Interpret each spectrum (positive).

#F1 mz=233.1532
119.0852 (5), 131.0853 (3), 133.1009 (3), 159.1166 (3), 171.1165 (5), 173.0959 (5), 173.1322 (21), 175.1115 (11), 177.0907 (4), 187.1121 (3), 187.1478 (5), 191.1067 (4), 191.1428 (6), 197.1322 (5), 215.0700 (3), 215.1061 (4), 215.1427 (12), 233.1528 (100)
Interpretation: Ion formula C15H21O2+; adduct and structure open. Retention 373 s.
Peak formulas, by exact mass: 119.0852: C9H11+; 131.0853: C10H11+; 133.1009: C10H13+; 159.1166: C12H15+; 171.1165: C13H15+; 173.0959: C12H13O+; 173.1322: C13H17+; 175.1115: C12H15O+; 177.0907: C11H13O2+; 187.1121: C13H15O+; 187.1478: C14H19+; 191.1067: C12H15O2+; 191.1428: C13H19O+; 197.1322: C15H17+; 215.1427: C15H19O+; 233.1528: C15H21O2+ precursor

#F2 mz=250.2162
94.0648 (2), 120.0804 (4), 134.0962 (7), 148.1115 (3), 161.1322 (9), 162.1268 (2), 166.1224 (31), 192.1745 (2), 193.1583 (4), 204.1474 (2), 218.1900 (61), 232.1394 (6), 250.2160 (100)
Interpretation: C16H28NO+; most likely C16H27NO as [M+H]+. No structure assigned. Retention 380 s.
Peak formulas, by exact mass: 120.0804: C8H10N+; 134.0962: C9H12N+; 148.1115: C10H14N+; 161.1322: C12H17+; 162.1268: C11H16N+; 166.1224: C10H16NO+; 193.1583: C13H21O+; 218.1900: C15H24N+; 250.2160: C16H28NO+ precursor

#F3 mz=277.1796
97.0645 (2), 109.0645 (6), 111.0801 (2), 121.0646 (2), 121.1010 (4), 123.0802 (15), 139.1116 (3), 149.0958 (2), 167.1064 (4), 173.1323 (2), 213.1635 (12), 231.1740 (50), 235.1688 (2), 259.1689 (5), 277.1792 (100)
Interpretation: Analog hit: Steviol | C=C1CC23CCC4C(C)(C(=O)O)CCCC4(C)C2CCC1(O)C3 | [M+H]+ | delta -42.0470 | -C3H6. Formula C17H24O3, [M+H]+. The formula is firmer than the structure. Retention 416 s.
Peak formulas, by exact mass: 97.0645: C6H9O+; 111.0801: C7H11O+; 121.0646: C8H9O+; 121.1010: C9H13+; 123.0802: C8H11O+; 139.1116: C9H15O+; 149.0958: C10H13O+; 173.1323: C13H17+; 213.1635: C16H21+; 231.1740: C16H23O+; 259.1689: C17H23O2+; 277.1792: C17H25O3+ precursor

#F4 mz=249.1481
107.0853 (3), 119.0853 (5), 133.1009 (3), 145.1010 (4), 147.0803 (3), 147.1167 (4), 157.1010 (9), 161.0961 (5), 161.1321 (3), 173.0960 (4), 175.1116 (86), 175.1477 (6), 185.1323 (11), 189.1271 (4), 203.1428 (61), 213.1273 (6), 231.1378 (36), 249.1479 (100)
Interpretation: Ion formula C15H21O3+; adduct and structure open. Class: Prenol lipids. Retention 370 s.
Peak formulas, by exact mass: 119.0853: C9H11+; 145.1010: C11H13+; 147.1167: C11H15+; 157.1010: C12H13+; 161.0961: C11H13O+; 173.0960: C12H13O+; 175.1116: C12H15O+; 175.1477: C13H19+; 185.1323: C14H17+; 189.1271: C13H17O+; 203.1428: C14H19O+; 213.1273: C15H17O+; 231.1378: C15H19O2+; 249.1479: C15H21O3+ precursor

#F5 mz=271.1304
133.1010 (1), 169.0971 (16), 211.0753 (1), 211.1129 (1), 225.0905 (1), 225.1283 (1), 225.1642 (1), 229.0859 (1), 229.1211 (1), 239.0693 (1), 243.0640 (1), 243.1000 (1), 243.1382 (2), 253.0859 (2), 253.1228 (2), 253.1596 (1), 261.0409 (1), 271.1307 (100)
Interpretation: No annotation. Retention 414 s.

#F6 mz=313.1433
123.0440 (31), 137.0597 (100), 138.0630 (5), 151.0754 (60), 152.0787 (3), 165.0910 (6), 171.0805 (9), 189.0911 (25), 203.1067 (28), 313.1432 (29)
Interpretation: Ion formula C19H21O4+; adduct and structure open. Retention 414 s.
Peak formulas, by exact mass: 123.0440: C7H7O2+; 137.0597: C8H9O2+; 151.0754: C9H11O2+; 165.0910: C10H13O2+; 171.0805: C12H11O+; 189.0911: C12H13O2+; 203.1067: C13H15O2+; 313.1432: C19H21O4+ precursor

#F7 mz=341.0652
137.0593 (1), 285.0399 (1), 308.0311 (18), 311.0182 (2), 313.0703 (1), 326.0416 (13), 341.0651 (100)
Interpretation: C18H13O7+; most likely C18H12O7 as [M+H]+. No structure assigned. Retention 367 s.
Chance of each structure: Dichotomitin, COc1cc(-c2coc3cc4c(c(O)c3c2=O)OCO4)cc(O)c1OC as [M+H-H2O]+ 9%; COc1ccc(O)c2c(=O)c3c(O)cc4c(c3oc12)C1C=COC1O4 as [M+H]+ 6%; other 85%
Peak formulas, by exact mass: 313.0703: C17H13O6+; 326.0416: C17H10O7+•; 341.0651: C18H13O7+ precursor

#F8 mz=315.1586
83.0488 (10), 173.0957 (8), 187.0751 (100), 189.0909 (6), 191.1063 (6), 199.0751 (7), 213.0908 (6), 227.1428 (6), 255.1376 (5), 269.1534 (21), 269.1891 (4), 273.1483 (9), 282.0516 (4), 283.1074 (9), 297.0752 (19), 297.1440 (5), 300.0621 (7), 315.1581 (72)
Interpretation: Ion formula C19H23O4+; adduct and structure open. Class: Prenol lipids. Retention 434 s.
Peak formulas, by exact mass: 83.0488: C5H7O+; 173.0957: C12H13O+; 187.0751: C12H11O2+; 189.0909: C12H13O2+; 191.1063: C12H15O2+; 199.0751: C13H11O2+; 213.0908: C14H13O2+; 227.1428: C16H19O+; 255.1376: C17H19O2+; 269.1534: C18H21O2+; 273.1483: C17H21O3+; 315.1581: C19H23O4+ precursor

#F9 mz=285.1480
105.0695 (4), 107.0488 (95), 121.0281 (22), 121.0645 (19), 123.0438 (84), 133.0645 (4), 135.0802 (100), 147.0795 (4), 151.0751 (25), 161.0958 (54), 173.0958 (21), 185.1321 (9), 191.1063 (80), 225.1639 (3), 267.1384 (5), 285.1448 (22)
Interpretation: Ion formula C18H21O3+; adduct and structure open. Retention 442 s.
Peak formulas, by exact mass: 105.0695: C8H9+; 107.0488: C7H7O+; 121.0281: C7H5O2+; 121.0645: C8H9O+; 123.0438: C7H7O2+; 133.0645: C9H9O+; 135.0802: C9H11O+; 151.0751: C9H11O2+; 161.0958: C11H13O+; 173.0958: C12H13O+; 185.1321: C14H17+; 191.1063: C12H15O2+; 267.1384: C18H19O2+; 285.1448: C18H21O3+ precursor

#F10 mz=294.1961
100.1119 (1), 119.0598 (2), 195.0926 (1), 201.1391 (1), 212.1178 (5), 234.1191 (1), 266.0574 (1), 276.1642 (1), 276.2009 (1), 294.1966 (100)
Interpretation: C19H24N3+; most likely C19H23N3 as [M+H]+. No structure assigned. Class: Benzene and substituted derivatives. Retention 386 s.
Chance of each structure for C19H23N3 [M+H]+: 2-cyclohexyl-1,3-diphenylguanidine, c1ccc(NC(=NC2CCCCC2)Nc2ccccc2)cc1 30%; other 70%
Peak formulas, by exact mass: 100.1119: C6H14N+; 119.0598: C7H7N2+; 201.1391: C13H17N2+; 212.1178: C13H14N3+; 294.1966: C19H24N3+ precursor

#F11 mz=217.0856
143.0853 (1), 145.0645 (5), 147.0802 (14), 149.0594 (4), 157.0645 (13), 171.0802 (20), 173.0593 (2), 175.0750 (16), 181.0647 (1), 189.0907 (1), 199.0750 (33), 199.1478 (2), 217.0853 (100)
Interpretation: Ion formula C13H13O3+; adduct and structure open. Retention 373 s.
Peak formulas, by exact mass: 145.0645: C10H9O+; 147.0802: C10H11O+; 149.0594: C9H9O2+; 157.0645: C11H9O+; 171.0802: C12H11O+; 173.0593: C11H9O2+; 175.0750: C11H11O2+; 199.0750: C13H11O2+; 217.0853: C13H13O3+ precursor

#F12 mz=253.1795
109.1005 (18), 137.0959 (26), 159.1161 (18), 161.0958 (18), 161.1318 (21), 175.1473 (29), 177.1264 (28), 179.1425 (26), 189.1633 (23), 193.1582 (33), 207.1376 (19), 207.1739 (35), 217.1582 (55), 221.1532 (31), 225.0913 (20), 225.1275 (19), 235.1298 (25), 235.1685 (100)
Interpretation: C15H25O3+; most likely C15H24O3 as [M+H]+. No structure assigned. Retention 464 s.
Peak formulas, by exact mass: 109.1005: C8H13+; 137.0959: C9H13O+; 159.1161: C12H15+; 161.1318: C12H17+; 175.1473: C13H19+; 177.1264: C12H17O+; 179.1425: C12H19O+; 189.1633: C14H21+; 193.1582: C13H21O+; 207.1376: C13H19O2+; 207.1739: C14H23O+; 217.1582: C15H21O+; 221.1532: C14H21O2+; 235.1685: C15H23O2+

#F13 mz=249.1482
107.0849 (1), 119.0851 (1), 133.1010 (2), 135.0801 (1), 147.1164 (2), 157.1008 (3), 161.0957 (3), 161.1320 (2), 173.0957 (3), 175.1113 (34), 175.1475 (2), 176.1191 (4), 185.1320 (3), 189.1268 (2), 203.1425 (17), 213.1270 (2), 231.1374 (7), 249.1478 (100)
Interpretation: C15H21O3+; most likely C15H20O3 as [M+H]+. No structure assigned. Class: Prenol lipids. Retention 452 s.
Chance of each structure for C15H20O3 [M+H]+: Terrecyclic Acid, C=C1C(=O)CC2C3CCC(C(=O)O)C12CC3(C)C 5%; CC1=C2CC3OC3(C)C2CC2C(C1)OC(=O)C2C 5%; other 90%
Peak formulas, by exact mass: 133.1010: C10H13+; 135.0801: C9H11O+; 147.1164: C11H15+; 157.1008: C12H13+; 161.0957: C11H13O+; 161.1320: C12H17+; 173.0957: C12H13O+; 175.1113: C12H15O+; 175.1475: C13H19+; 176.1191: C12H16O+•; 185.1320: C14H17+; 189.1268: C13H17O+; 203.1425: C14H19O+; 213.1270: C15H17O+; 231.1374: C15H19O2+; 249.1478: C15H21O3+ precursor

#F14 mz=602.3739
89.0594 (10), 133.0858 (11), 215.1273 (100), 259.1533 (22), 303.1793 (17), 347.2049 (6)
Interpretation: C27H56NO13+; most likely C27H52O13 as [M+NH4]+. No structure assigned. Retention 362 s.
Chance of each structure for C27H52O13 [M+NH4]+: O=C(O)CCCCCCCC(=O)OCCOCCOCCOCCOCCOCCOCCOCCOCCO (in silico) 15%; O=C(CCCCCCCC(=O)OCCOCCOCCOCCOCCO)OCCOCCOCCOCCO (in silico) 7%; other 78%
Peak formulas, by exact mass: 89.0594: C4H9O2+; 133.0858: C6H13O3+; 215.1273: C11H19O4+; 259.1533: C13H23O5+; 303.1793: C15H27O6+

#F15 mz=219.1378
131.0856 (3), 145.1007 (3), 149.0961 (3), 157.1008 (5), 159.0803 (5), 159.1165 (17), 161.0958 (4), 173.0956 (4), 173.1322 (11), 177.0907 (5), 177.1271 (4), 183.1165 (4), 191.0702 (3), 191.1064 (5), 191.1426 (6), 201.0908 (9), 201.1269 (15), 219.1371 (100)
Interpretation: Ion formula C14H19O2+; adduct and structure open. Retention 367 s.
Peak formulas, by exact mass: 131.0856: C10H11+; 145.1007: C11H13+; 149.0961: C10H13O+; 157.1008: C12H13+; 159.0803: C11H11O+; 159.1165: C12H15+; 161.0958: C11H13O+; 173.0956: C12H13O+; 173.1322: C13H17+; 177.0907: C11H13O2+; 177.1271: C12H17O+; 183.1165: C14H15+; 191.1064: C12H15O2+; 191.1426: C13H19O+; 201.1269: C14H17O+; 219.1371: C14H19O2+ precursor

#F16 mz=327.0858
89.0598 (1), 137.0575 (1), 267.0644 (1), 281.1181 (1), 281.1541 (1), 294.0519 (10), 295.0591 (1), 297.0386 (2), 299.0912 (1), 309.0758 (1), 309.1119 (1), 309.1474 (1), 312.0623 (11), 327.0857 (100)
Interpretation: C18H15O6+; most likely C18H14O6 as [M+H]+. No structure assigned. Retention 384 s.
Peak formulas, by exact mass: 267.0644: C16H11O4+; 294.0519: C17H10O5+•; 295.0591: C17H11O5+; 297.0386: C16H9O6+; 299.0912: C17H15O5+; 309.0758: C18H13O5+; 312.0623: C17H12O6+•; 327.0857: C18H15O6+ precursor

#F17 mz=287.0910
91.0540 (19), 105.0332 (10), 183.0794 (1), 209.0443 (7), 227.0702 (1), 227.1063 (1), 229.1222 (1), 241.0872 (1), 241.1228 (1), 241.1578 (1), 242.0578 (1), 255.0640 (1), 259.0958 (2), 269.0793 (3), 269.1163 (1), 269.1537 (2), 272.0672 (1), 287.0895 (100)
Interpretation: Ion formula C16H15O5+; adduct and structure open. Retention 398 s.
Peak formulas, by exact mass: 91.0540: C7H7+; 105.0332: C7H5O+; 183.0794: C13H11O+; 209.0443: C10H9O5+; 227.0702: C14H11O3+; 255.0640: C15H11O4+; 259.0958: C15H15O4+; 287.0895: C16H15O5+ precursor

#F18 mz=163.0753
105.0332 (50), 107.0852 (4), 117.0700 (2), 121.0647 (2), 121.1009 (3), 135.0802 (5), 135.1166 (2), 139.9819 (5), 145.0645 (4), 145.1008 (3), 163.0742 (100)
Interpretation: Ion formula C10H11O2+; adduct and structure open. Retention 399 s.
Peak formulas, by exact mass: 105.0332: C7H5O+; 107.0852: C8H11+; 135.0802: C9H11O+; 145.0645: C10H9O+; 163.0742: C10H11O2+ precursor

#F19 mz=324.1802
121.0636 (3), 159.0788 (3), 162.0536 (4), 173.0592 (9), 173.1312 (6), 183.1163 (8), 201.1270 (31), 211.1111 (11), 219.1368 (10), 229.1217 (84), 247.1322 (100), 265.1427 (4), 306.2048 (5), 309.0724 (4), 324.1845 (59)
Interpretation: C17H26NO5+; most likely C17H22O5 as [M+NH4]+. No structure assigned. Retention 401 s.
Chance of each structure for C17H22O5 [M+NH4]+: Arnicolide A, CC(=O)OC1C2C(CC(C)C3C=CC(=O)C31C)OC(=O)C2C 12%; other 88%
Peak formulas, by exact mass: 173.0592: C11H9O2+; 183.1163: C14H15+; 201.1270: C14H17O+; 211.1111: C15H15O+; 219.1368: C14H19O2+; 229.1217: C15H17O2+; 247.1322: C15H19O3+; 265.1427: C15H21O4+

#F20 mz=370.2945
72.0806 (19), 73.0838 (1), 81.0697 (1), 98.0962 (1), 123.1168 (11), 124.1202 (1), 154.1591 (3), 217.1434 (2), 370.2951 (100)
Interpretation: C21H39NO4, [M+H]+: Methyl 1,2,2,6,6-pentamethyl-4-piperidinyl sebacate or an isomer (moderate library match). COC(=O)CCCCCCCCC(=O)OC1CC(C)(C)N(C)C(C)(C)C1. Retention 390 s.
Peak formulas, by exact mass: 72.0806: C4H10N+; 81.0697: C6H9+; 98.0962: C6H12N+; 123.1168: C9H15+; 154.1591: C10H20N+; 370.2951: C21H40NO4+ precursor

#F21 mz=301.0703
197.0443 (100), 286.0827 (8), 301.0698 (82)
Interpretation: Ion formula C16H13O6+; adduct and structure open. Retention 420 s.
Peak formulas, by exact mass: 197.0443: C9H9O5+; 301.0698: C16H13O6+ precursor

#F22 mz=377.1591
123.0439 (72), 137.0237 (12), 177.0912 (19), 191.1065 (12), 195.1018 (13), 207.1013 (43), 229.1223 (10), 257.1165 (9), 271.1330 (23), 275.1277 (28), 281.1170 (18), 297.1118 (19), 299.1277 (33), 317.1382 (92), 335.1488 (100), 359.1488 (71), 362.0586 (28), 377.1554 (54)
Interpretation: Ion formula C20H25O7+; adduct and structure open. Retention 405 s.
Peak formulas, by exact mass: 123.0439: C7H7O2+; 137.0237: C7H5O3+; 177.0912: C11H13O2+; 191.1065: C12H15O2+; 195.1018: C11H15O3+; 207.1013: C12H15O3+; 229.1223: C15H17O2+; 257.1165: C16H17O3+; 271.1330: C17H19O3+; 275.1277: C16H19O4+; 281.1170: C18H17O3+; 297.1118: C18H17O4+; 299.1277: C18H19O4+; 317.1382: C18H21O5+; 335.1488: C18H23O6+; 359.1488: C20H23O6+; 377.1554: C20H25O7+ precursor

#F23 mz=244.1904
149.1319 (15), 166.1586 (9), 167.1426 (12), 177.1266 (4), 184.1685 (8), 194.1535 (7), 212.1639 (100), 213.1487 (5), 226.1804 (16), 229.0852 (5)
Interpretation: C13H26NO3+; most likely C13H25NO3 as [M+H]+. No structure assigned. Retention 434 s.
Peak formulas, by exact mass: 149.1319: C11H17+; 166.1586: C11H20N+; 167.1426: C11H19O+; 184.1685: C11H22NO+; 194.1535: C12H20NO+; 212.1639: C12H22NO2+; 213.1487: C12H21O3+; 226.1804: C13H24NO2+

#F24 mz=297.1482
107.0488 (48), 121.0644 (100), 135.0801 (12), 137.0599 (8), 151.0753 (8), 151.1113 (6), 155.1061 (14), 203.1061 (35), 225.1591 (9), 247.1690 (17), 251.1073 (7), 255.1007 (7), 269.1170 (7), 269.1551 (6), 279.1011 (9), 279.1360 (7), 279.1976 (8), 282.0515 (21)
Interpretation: Ion formula C19H21O3+; adduct and structure open. Retention 462 s.
Peak formulas, by exact mass: 107.0488: C7H7O+; 121.0644: C8H9O+; 135.0801: C9H11O+; 137.0599: C8H9O2+; 151.0753: C9H11O2+; 151.1113: C10H15O+; 155.1061: C9H15O2+; 203.1061: C13H15O2+; 255.1007: C16H15O3+; 269.1170: C17H17O3+

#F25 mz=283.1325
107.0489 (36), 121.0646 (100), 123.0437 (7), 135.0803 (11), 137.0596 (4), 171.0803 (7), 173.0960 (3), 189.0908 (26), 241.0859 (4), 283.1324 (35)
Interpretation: Ion formula C18H19O3+; adduct and structure open. Retention 396 s.
Peak formulas, by exact mass: 107.0489: C7H7O+; 121.0646: C8H9O+; 123.0437: C7H7O2+; 135.0803: C9H11O+; 137.0596: C8H9O2+; 171.0803: C12H11O+; 189.0908: C12H13O2+; 283.1324: C18H19O3+ precursor

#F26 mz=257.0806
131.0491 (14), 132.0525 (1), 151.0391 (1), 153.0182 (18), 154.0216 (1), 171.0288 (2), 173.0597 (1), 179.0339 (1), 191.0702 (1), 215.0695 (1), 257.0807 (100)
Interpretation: [M+H]+, C15H12O4, O=C1CC(c2ccccc2)Oc2cc(O)cc(O)c21, Pinocembrin [level 2]. Retention 461 s.
Peak formulas, by exact mass: 131.0491: C9H7O+; 151.0391: C8H7O3+; 153.0182: C7H5O4+; 173.0597: C11H9O2+; 179.0339: C9H7O4+ (piece *C1CC(=O)c2c(O)cc(O)cc2O1); 191.0702: C11H11O3+; 215.0695: C13H11O3+; 257.0807: C15H13O4+ precursor

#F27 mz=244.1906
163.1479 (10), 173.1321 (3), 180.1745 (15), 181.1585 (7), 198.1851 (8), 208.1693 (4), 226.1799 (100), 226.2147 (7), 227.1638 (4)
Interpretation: C13H26NO3+; most likely C13H25NO3 as [M+H]+. No structure assigned. Retention 382 s.
Chance of each structure for C13H25NO3 [M+H]+: 13-amino-13-oxotridecanoic acid, NC(=O)CCCCCCCCCCCC(=O)O (in silico) 8%; N-Undecanoylglycine, CCCCCCCCCCC(=O)NCC(=O)O 5%; NCCCC(=O)CCCCCCCCC(=O)O (in silico) 4%; other 83%
Peak formulas, by exact mass: 163.1479: C12H19+; 180.1745: C12H22N+; 181.1585: C12H21O+; 198.1851: C12H24NO+; 208.1693: C13H22NO+; 226.1799: C13H24NO2+

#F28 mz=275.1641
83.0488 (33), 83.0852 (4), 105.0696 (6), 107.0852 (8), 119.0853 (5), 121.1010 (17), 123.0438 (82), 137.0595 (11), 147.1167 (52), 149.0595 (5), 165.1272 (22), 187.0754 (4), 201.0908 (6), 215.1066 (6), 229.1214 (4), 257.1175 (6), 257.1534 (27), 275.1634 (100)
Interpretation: Ion formula C17H23O3+; adduct and structure open. Retention 415 s.
Peak formulas, by exact mass: 83.0488: C5H7O+; 83.0852: C6H11+; 105.0696: C8H9+; 107.0852: C8H11+; 119.0853: C9H11+; 121.1010: C9H13+; 123.0438: C7H7O2+; 137.0595: C8H9O2+; 147.1167: C11H15+; 149.0595: C9H9O2+; 165.1272: C11H17O+; 187.0754: C12H11O2+; 201.0908: C13H13O2+; 215.1066: C14H15O2+; 229.1214: C15H17O2+; 257.1534: C17H21O2+; 275.1634: C17H23O3+ precursor

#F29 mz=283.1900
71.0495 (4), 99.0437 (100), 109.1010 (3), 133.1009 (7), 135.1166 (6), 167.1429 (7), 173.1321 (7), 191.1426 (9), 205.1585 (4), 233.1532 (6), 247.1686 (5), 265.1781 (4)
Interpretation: C16H27O4+; most likely C16H26O4 as [M+H]+. No structure assigned. Retention 429 s.
Peak formulas, by exact mass: 99.0437: C5H7O2+; 133.1009: C10H13+; 135.1166: C10H15+; 167.1429: C11H19O+; 173.1321: C13H17+; 191.1426: C13H19O+; 233.1532: C15H21O2+; 247.1686: C16H23O2+

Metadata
Source given for the study: environmental samples
Instrument: LTQ Orbitrap Elite
Setting: coastal air
Material: aerosol
Latitude and longitude as deposited: 32.87 N, 117.25 W
Method: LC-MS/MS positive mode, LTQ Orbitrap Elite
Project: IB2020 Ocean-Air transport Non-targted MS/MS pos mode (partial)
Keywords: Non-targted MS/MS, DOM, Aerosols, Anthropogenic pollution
